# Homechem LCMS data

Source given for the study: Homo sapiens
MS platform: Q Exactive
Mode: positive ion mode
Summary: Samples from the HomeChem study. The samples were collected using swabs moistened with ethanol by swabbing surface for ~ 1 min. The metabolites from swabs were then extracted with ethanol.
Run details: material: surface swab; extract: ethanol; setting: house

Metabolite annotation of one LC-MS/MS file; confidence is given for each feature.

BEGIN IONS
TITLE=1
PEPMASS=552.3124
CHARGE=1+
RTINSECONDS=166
86.0964 100 C5H12N+
110.0712 37 C5H8N3+
143.1175 17 C7H15N2O+
156.0765 97 C6H10N3O2+
171.0757 8 C7H11N2O3+
251.1503 10 C12H19N4O2+
256.1655 21 C12H22N3O3+
269.1596 22
284.1596 20 C13H22N3O4+
552.3140 36 C25H42N7O7+ precursor
END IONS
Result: Composition C25H42N7O7+; not identified further. Likely class: Polypeptides.

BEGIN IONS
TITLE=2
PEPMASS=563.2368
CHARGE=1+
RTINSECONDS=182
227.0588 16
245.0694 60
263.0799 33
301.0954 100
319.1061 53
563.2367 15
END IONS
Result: No annotation.

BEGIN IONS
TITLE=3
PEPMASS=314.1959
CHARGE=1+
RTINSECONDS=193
80.0495 5
94.0650 1
97.1011 1 C7H13+
173.0955 1
174.1273 3
192.1379 10 C12H18NO+ (loss of C4H10O4)
210.1484 10 C12H20NO2+ (loss of C4H8O3)
219.1016 1 C13H15O3+ (loss of C3H13NO2)
296.1851 3 C16H26NO4+ (loss of H2O)
314.1958 100 C16H28NO5+ precursor
END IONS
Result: Ion formula probably C16H28NO5+. This ion alone may not settle the call.

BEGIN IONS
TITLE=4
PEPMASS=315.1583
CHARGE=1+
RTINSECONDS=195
105.0697 7 C8H9+
107.0490 100 C7H7O+
121.0647 4 C8H9O+ (loss of C11H14O3)
133.0646 66 C9H9O+ (loss of C10H14O3)
149.0961 4
177.0911 4
191.1062 4 C12H15O2+ (loss of C7H8O2)
283.0954 5
END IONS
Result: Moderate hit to Platyphyllonol, O=C(CCc1ccc(O)cc1)CC(O)CCc1ccc(O)cc1; C19H22O4 as [M+H]+. The formula is firmer than the structure.

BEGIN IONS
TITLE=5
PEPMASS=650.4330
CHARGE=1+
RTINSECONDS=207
87.0440 32 C4H7O2+
89.0596 100 C4H9O2+
117.0908 3
131.0701 5 C6H11O3+
133.0857 45 C6H13O3+
175.0959 3
177.1116 14 C8H17O4+
END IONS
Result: Likely formula C29H60O14 ([M+NH4]+, ion C29H64NO14+).

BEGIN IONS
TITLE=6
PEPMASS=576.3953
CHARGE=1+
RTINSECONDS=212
87.0440 20 C4H7O2+
89.0596 100 C4H9O2+
131.0700 5 C6H11O3+
133.0857 53 C6H13O3+
177.1119 10 C8H17O4+
221.1383 3
END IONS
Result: Likely formula C26H54O12 ([M+NH4]+, ion C26H58NO12+). Likely class: Organooxygen compounds.
Chance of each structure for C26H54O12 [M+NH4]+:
COCCOCCOCCOCCOCCOCCOCCOCCOCCOCCOCCOC(C)C (0.21)
CCCOCCOCCOCCOCCOCCOCCOCCOCCOCCOCCOCCOC (0.09)
CCCOCCOCCOCCOCC(COCCOCCOCCOC)OCCOCCOCCOC (0.04)
something else (0.66)

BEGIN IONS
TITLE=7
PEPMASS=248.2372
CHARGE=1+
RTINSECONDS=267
91.0541 65 C7H7+ (loss of C10H23N)
156.1746 31 C10H22N+ (loss of C7H8)
248.2369 100 C17H30N+ precursor
END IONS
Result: Composition C17H30N+; not identified further. Likely class: Benzene and substituted derivatives.

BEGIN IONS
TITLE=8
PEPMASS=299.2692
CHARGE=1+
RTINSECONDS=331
81.0701 12 C6H9+
95.0855 16 C7H11+
99.0916 100 C5H11N2+
100.0755 77 C5H10NO+ (loss of C12H25NO)
117.1022 21 C5H13N2O+ (loss of C12H22O)
217.1951 10 C16H25+ (loss of CH10N2O2)
240.2319 70 C15H30NO+ (loss of C2H5NO)
254.2480 10 C16H32NO+ (loss of CH3NO)
271.2738 22 C16H35N2O+ (loss of CO)
299.2690 11 C17H35N2O2+ precursor
END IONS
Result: Likely formula C17H34N2O2 ([M+H]+, ion C17H35N2O2+).
